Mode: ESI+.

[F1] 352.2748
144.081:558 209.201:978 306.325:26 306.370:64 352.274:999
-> Composition C23H34N3+; not identified further. Likely class: Indoles and derivatives. Retention 337 s.
Ranked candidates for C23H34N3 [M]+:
- CCCc1n(CCc2c[nH]c3ccccc23)c(C)c(C)[n+]1CCC(C)C, p=0.14
- not listed, p=0.86
Peak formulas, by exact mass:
- 144.081 = C10H10N+
- 209.201 = C13H25N2+
- 352.274 = C23H34N3+ (precursor)

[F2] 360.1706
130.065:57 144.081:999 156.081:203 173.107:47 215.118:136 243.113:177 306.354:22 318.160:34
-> C22H22N3O2+; most likely C22H21N3O2 as [M+H]+. No structure assigned. Retention 343 s.
Peak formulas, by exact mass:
- 130.065 = C9H8N+
- 144.081 = C10H10N+
- 156.081 = C11H10N+
- 173.107 = C11H13N2+
- 215.118 = C13H15N2O+
- 243.113 = C14H15N2O2+

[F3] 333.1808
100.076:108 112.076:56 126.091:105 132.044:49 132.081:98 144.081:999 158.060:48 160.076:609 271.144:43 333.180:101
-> C18H25N2O4+; most likely C18H24N2O4 as [M+H]+. No structure assigned. Retention 350 s.
Ranked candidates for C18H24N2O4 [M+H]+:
- CC(C)C(C)C(=O)N(CCc1c[nH]c2ccc(O)cc12)C(=O)CO, p=0.11
- O=C(O)CCCCCCC(=O)NCCc1c[nH]c2ccc(O)cc12, p=0.03
- not listed, p=0.86
Peak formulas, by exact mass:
- 100.076 = C5H10NO+
- 112.076 = C6H10NO+
- 126.091 = C7H12NO+
- 132.044 = C8H6NO+
- 132.081 = C9H10N+
- 144.081 = C10H10N+
- 158.060 = C10H8NO+
- 160.076 = C10H10NO+
- 271.144 = C16H19N2O2+ (loss of C2H6O2)
- 333.180 = C18H25N2O4+ (precursor)

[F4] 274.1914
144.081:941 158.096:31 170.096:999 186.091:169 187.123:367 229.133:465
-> Composition C16H24N3O+; not identified further. Likely class: Indoles and derivatives. Retention 350 s.
Peak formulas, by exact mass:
- 144.081 = C10H10N+
- 170.096 = C12H12N+
- 186.091 = C12H12NO+ (loss of C4H12N2)
- 187.123 = C12H15N2+ (loss of C4H9NO)
- 229.133 = C14H17N2O+ (loss of C2H7N)

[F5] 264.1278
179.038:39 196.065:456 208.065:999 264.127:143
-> C12H18N5S+; most likely C12H17N5S as [M+H]+. No structure assigned. Likely class: Imidazopyrimidines. Retention 358 s.
Ranked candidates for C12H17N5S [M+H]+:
- CSc1nc(NCC=C(C)C)c2ncn(C)c2n1, p=0.50
- CSc1nc(NCC=C(C)C)c2c(ncn2C)n1, p=0.09
- CSc1nc(NCC=C(C)C)c2n[nH]c(C)c2n1, p=0.03
- not listed, p=0.38
Peak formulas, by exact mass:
- 196.065 = C7H10N5S+ (loss of C5H8)
- 208.065 = C8H10N5S+ (loss of C4H8)
- 264.127 = C12H18N5S+ (precursor)

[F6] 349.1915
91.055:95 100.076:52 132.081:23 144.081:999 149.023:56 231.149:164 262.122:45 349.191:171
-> C22H25N2O2+; most likely C22H24N2O2 as [M+H]+. No structure assigned. Retention 374 s.
Peak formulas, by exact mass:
- 91.055 = C7H7+
- 100.076 = C5H10NO+
- 144.081 = C10H10N+
- 231.149 = C14H19N2O+
- 262.122 = C18H16NO+ (loss of C4H9NO)
- 349.191 = C22H25N2O2+ (precursor)

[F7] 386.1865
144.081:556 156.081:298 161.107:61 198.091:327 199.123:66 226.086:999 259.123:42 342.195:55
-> C24H24N3O2+; most likely C24H23N3O2 as [M+H]+. No structure assigned. Retention 375 s.
Ranked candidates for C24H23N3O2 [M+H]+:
- CC(=O)N(CC(=O)NCCc1c[nH]c2ccccc12)c1cccc2ccccc12 (in silico), p=0.10
- O=C(Cn1cc(C(=O)C2CC2)c2ccccc21)NCCc1c[nH]c2ccccc12, p=0.04
- not listed, p=0.86
Peak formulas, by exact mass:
- 144.081 = C10H10N+
- 156.081 = C11H10N+
- 161.107 = C10H13N2+
- 198.091 = C13H12NO+
- 199.123 = C13H15N2+
- 226.086 = C14H12NO2+
- 259.123 = C18H15N2+
- 342.195 = C23H24N3+ (loss of CO2)

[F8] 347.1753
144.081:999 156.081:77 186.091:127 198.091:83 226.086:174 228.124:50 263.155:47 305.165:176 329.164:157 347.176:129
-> Composition C22H23N2O2+; not identified further. Retention 376 s.
Peak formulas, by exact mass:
- 144.081 = C10H10N+
- 156.081 = C11H10N+
- 186.091 = C12H12NO+
- 198.091 = C13H12NO+
- 226.086 = C14H12NO2+
- 263.155 = C18H19N2+ (loss of C4H4O2)
- 305.165 = C20H21N2O+ (loss of C2H2O)
- 329.164 = C22H21N2O+ (loss of H2O)
- 347.176 = C22H23N2O2+ (precursor)

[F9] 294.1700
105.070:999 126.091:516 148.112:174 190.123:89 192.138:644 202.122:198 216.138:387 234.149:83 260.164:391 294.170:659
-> Composition C16H24NO4+; not identified further. Retention 378 s.
Peak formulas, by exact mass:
- 105.070 = C8H9+
- 126.091 = C7H12NO+
- 148.112 = C10H14N+
- 190.123 = C12H16NO+
- 192.138 = C12H18NO+
- 202.122 = C13H16NO+ (loss of C3H8O3)
- 216.138 = C14H18NO+ (loss of C2H6O3)
- 234.149 = C14H20NO2+ (loss of C2H4O2)
- 294.170 = C16H24NO4+ (precursor)

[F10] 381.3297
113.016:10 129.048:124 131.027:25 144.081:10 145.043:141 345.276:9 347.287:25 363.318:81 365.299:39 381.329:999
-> Unassigned. Retention 384 s.

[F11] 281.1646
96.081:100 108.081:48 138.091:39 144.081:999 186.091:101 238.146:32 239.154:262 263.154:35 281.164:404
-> Tentative composition C18H21N2O+. Retention 390 s.
Peak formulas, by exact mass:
- 96.081 = C6H10N+
- 108.081 = C7H10N+
- 144.081 = C10H10N+
- 186.091 = C12H12NO+ (loss of C6H9N)
- 239.154 = C16H19N2+ (loss of C2H2O)
- 281.164 = C18H21N2O+ (precursor)

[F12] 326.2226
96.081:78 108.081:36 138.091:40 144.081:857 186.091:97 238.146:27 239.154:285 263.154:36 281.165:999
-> Best formula C20H27N3O as [M+H]+; not identified further. Retention 391 s.
Peak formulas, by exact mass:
- 96.081 = C6H10N+
- 144.081 = C10H10N+
- 186.091 = C12H12NO+
- 239.154 = C16H19N2+ (loss of C4H9NO)
- 281.165 = C18H21N2O+ (loss of C2H7N)

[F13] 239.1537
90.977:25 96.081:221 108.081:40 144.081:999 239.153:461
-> Composition C16H19N2+; not identified further. Retention 391 s.
Peak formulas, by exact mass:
- 96.081 = C6H10N+
- 108.081 = C7H10N+
- 144.081 = C10H10N+ (loss of C6H9N)
- 239.153 = C16H19N2+ (precursor)

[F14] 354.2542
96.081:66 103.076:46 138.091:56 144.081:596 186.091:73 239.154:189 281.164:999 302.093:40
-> Formula only (level 4): C22H31N3O, [M+H]+. Retention 393 s.
Peak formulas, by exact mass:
- 96.081 = C6H10N+
- 138.091 = C8H12NO+
- 144.081 = C10H10N+
- 186.091 = C12H12NO+
- 239.154 = C16H19N2+
- 281.164 = C18H21N2O+ (loss of C4H11N)

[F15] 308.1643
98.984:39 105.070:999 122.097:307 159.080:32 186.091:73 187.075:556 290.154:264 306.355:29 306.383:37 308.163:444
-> Level 4: C20H21NO2 | [M+H]+. Retention 395 s.
Peak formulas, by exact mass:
- 105.070 = C8H9+
- 122.097 = C8H12N+
- 186.091 = C12H12NO+
- 187.075 = C12H11O2+
- 290.154 = C20H20NO+ (loss of H2O)
- 308.163 = C20H22NO2+ (precursor)

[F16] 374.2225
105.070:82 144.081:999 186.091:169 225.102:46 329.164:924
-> C24H28N3O+; most likely C24H27N3O as [M+H]+. No structure assigned. Likely class: Indoles and derivatives. Retention 397 s.
Peak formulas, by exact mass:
- 105.070 = C8H9+
- 144.081 = C10H10N+
- 186.091 = C12H12NO+
- 225.102 = C14H13N2O+
- 329.164 = C22H21N2O+ (loss of C2H7N)

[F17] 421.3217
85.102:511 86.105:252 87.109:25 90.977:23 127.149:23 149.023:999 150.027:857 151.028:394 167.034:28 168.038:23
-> No confident match or formula. Retention 398 s.

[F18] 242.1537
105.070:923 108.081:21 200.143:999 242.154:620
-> Composition C16H20NO+; not identified further. Retention 399 s.
Peak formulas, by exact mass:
- 105.070 = C8H9+
- 200.143 = C14H18N+ (loss of C2H2O)
- 242.154 = C16H20NO+ (precursor)

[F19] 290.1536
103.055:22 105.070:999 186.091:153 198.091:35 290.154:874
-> C20H20NO+; most likely C20H19NO as [M+H]+. No structure assigned. Retention 403 s.
Ranked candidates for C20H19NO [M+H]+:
- N-[(4-methylphenyl)methyl]-4-phenoxyaniline, Cc1ccc(CNc2ccc(Oc3ccccc3)cc2)cc1, p=0.06
- 4-phenoxy-N-(2-phenylethyl)aniline, c1ccc(CCNc2ccc(Oc3ccccc3)cc2)cc1, p=0.03
- 3-phenoxy-N-(2-phenylethyl)aniline, c1ccc(CCNc2cccc(Oc3ccccc3)c2)cc1, p=0.03
- not listed, p=0.88
Peak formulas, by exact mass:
- 105.070 = C8H9+
- 186.091 = C12H12NO+
- 290.154 = C20H20NO+ (precursor)

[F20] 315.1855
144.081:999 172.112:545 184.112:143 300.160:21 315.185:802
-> Composition C22H23N2+; not identified further. Retention 404 s.
Peak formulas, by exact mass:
- 144.081 = C10H10N+
- 172.112 = C12H14N+
- 184.112 = C13H14N+
- 315.185 = C22H23N2+ (precursor)

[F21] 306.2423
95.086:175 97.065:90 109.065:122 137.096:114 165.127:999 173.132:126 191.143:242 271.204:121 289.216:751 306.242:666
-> Tentative composition C19H32NO2+. Retention 405 s.
Peak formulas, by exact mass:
- 95.086 = C7H11+
- 97.065 = C6H9O+
- 109.065 = C7H9O+
- 137.096 = C9H13O+
- 165.127 = C11H17O+
- 173.132 = C13H17+
- 191.143 = C13H19O+
- 289.216 = C19H29O2+ (loss of NH3)
- 306.242 = C19H32NO2+ (precursor)

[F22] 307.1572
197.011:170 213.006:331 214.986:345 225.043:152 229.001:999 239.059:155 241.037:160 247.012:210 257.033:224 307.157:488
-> Unknown. Retention 409 s.

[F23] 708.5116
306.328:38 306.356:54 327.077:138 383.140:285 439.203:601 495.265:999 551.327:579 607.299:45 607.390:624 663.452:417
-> Unassigned. Retention 412 s.

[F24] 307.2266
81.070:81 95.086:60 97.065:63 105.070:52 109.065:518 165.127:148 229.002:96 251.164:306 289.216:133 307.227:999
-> Composition C19H31O3+; not identified further. Retention 416 s.
Peak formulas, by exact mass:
- 81.070 = C6H9+
- 95.086 = C7H11+
- 97.065 = C6H9O+
- 105.070 = C8H9+
- 109.065 = C7H9O+
- 165.127 = C11H17O+
- 251.164 = C15H23O3+ (loss of C4H8)
- 289.216 = C19H29O2+ (loss of H2O)
- 307.227 = C19H31O3+ (precursor)

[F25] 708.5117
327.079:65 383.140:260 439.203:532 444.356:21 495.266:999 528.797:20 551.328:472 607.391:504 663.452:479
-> No annotation. Retention 418 s.

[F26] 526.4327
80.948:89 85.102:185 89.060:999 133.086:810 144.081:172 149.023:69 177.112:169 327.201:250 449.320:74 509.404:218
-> C27H60NO8+; most likely C27H56O8 as [M+NH4]+. No structure assigned. Likely class: Organooxygen compounds. Retention 420 s.
Ranked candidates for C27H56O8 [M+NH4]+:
- CCCCCCCCCCCCCOCCOCCOCCOCCOCCOCCOCCO, p=0.19
- CCCCCCCCCCCC(C)OCCOCCOCCOCCOCCOCCOCCO (in silico), p=0.10
- not listed, p=0.71
Peak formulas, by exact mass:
- 85.102 = C6H13+
- 327.201 = C14H31O8+
- 509.404 = C27H57O8+ (loss of NH3)

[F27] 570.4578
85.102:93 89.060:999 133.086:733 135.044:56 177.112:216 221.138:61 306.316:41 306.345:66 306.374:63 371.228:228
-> C29H64NO9+; most likely C29H60O9 as [M+NH4]+. No structure assigned. Likely class: Organooxygen compounds. Retention 421 s.
Ranked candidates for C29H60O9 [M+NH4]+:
- CCCCCCCCCCCC(C)OCCOCCOCCOCCOCCOCCOCCOCCO, p=0.26
- CCCCCCCCCCCCCOCCOCCOCCOCCOCCOCCOCCOCCO, p=0.14
- CCCCCCCCCCC(CC)OCCOCCOCCOCCOCCOCCOCCOCCO (in silico), p=0.04
- CCCCCCC(CCCCCC)OCCOCCOCCOCCOCCOCCOCCOCCO (in silico), p=0.03
- not listed, p=0.53
Peak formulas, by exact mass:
- 85.102 = C6H13+
- 89.060 = C4H9O2+
- 133.086 = C6H13O3+
- 135.044 = C8H7O2+
- 177.112 = C8H17O4+
- 221.138 = C10H21O5+
- 306.316 = C21H40N+
- 371.228 = C16H35O9+

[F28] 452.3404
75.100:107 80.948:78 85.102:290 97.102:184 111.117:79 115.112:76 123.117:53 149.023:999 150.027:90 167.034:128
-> C26H46NO5+; most likely C26H42O5 as [M+NH4]+. No structure assigned. Retention 421 s.
Peak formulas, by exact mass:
- 85.102 = C6H13+
- 97.102 = C7H13+
- 111.117 = C8H15+
- 115.112 = C7H15O+
- 123.117 = C9H15+
- 149.023 = C8H5O3+
- 167.034 = C8H7O4+

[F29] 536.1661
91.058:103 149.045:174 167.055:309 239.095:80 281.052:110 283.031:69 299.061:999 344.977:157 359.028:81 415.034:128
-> Unknown. Retention 422 s.

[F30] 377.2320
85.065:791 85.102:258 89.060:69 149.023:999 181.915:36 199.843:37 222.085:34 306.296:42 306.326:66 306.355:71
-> Composition C22H33O5+; not identified further. Retention 424 s.
Ranked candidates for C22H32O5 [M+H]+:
- 1-O-nonyl 2-O-(oxolan-2-ylmethyl) benzene-1,2-dicarboxylate, CCCCCCCCCOC(=O)c1ccccc1C(=O)OCC1CCCO1, p=0.14
- not listed, p=0.86
Peak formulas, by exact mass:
- 85.065 = C5H9O+
- 85.102 = C6H13+
- 149.023 = C8H5O3+

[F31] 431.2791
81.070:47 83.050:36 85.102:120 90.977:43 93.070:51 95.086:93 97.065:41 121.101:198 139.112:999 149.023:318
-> C26H39O5+ fits the precursor and fragments; [M+H]+ of C26H38O5. Structure not assigned. Retention 424 s.
Peak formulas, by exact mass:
- 81.070 = C6H9+
- 85.102 = C6H13+
- 93.070 = C7H9+
- 95.086 = C7H11+
- 97.065 = C6H9O+
- 121.101 = C9H13+
- 139.112 = C9H15O+
- 149.023 = C8H5O3+

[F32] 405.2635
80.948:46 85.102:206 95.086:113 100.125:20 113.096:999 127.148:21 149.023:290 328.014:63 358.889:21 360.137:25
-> C24H37O5+; most likely C24H36O5 as [M+H]+. No structure assigned. Retention 425 s.
Peak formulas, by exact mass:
- 85.102 = C6H13+
- 95.086 = C7H11+
- 113.096 = C7H13O+
- 149.023 = C8H5O3+

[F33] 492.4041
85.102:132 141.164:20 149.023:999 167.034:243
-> C30H54NO4+; most likely C30H50O4 as [M+NH4]+. No structure assigned. Likely class: Benzene and substituted derivatives. Retention 426 s.
Ranked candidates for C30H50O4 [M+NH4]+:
- Diundecyl phthalate, CCCCCCCCCCCOC(=O)c1ccccc1C(=O)OCCCCCCCCCCC, p=0.04
- bis(9-methyldecyl) benzene-1,4-dicarboxylate, CC(C)CCCCCCCCOC(=O)c1ccc(C(=O)OCCCCCCCCC(C)C)cc1, p=0.03
- CCCCCCCCCCCCOC(=O)c1ccc(C(=O)OCCCCCCCCCC)cc1 (in silico), p=0.03
- not listed, p=0.90
Peak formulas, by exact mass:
- 85.102 = C6H13+
- 149.023 = C8H5O3+
- 167.034 = C8H7O4+

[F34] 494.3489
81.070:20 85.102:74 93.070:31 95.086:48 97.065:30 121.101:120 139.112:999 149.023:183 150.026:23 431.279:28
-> Composition C28H48NO6+; not identified further. Retention 427 s.
Peak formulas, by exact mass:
- 85.102 = C6H13+
- 95.086 = C7H11+
- 121.101 = C9H13+
- 139.112 = C9H15O+
- 149.023 = C8H5O3+

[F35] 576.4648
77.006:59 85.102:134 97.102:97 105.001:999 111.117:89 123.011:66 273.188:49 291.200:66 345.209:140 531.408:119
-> C32H66NO5S+; most likely C32H62O5S as [M+NH4]+. No structure assigned. Likely class: Carboxylic acids and derivatives. Retention 432 s.
Peak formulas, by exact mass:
- 77.006 = C2H5OS+
- 85.102 = C6H13+
- 97.102 = C7H13+
- 105.001 = C3H5O2S+
- 111.117 = C8H15+
- 123.011 = C3H7O3S+
- 273.188 = C15H29O2S+
- 291.200 = C15H31O3S+
- 531.408 = C30H59O5S+ (loss of C2H7N)

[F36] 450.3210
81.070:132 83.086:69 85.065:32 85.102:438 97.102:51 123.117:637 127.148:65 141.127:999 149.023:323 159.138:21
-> Composition C26H44NO5+; not identified further. Likely class: Benzene and substituted derivatives. Retention 432 s.
Peak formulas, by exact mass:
- 81.070 = C6H9+
- 83.086 = C6H11+
- 85.102 = C6H13+
- 97.102 = C7H13+
- 123.117 = C9H15+
- 127.148 = C9H19+
- 141.127 = C9H17O+
- 149.023 = C8H5O3+

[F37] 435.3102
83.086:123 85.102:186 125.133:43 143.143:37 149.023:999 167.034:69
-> Ion C26H43O5+; neutral C26H42O5, RDBE 6; structure open. Retention 435 s.
Peak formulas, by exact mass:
- 83.086 = C6H11+
- 85.102 = C6H13+
- 125.133 = C9H17+
- 149.023 = C8H5O3+
- 167.034 = C8H7O4+

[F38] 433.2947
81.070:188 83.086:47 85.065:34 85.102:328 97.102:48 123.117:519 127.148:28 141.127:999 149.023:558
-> C26H41O5+; most likely C26H40O5 as [M+H]+. No structure assigned. Likely class: Benzene and substituted derivatives. Retention 436 s.
Peak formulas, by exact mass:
- 81.070 = C6H9+
- 83.086 = C6H11+
- 85.102 = C6H13+
- 97.102 = C7H13+
- 123.117 = C9H15+
- 141.127 = C9H17O+
- 149.023 = C8H5O3+

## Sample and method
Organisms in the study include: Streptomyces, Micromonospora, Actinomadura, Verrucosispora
Mass spectrometer: Q Exactive
Run details: material: bacterial culture crude extract; extract: ethyl acetate; strain: PTE-083; time: 7 days; medium: medium A1; method: Q Exactive, C18, positive mode
Data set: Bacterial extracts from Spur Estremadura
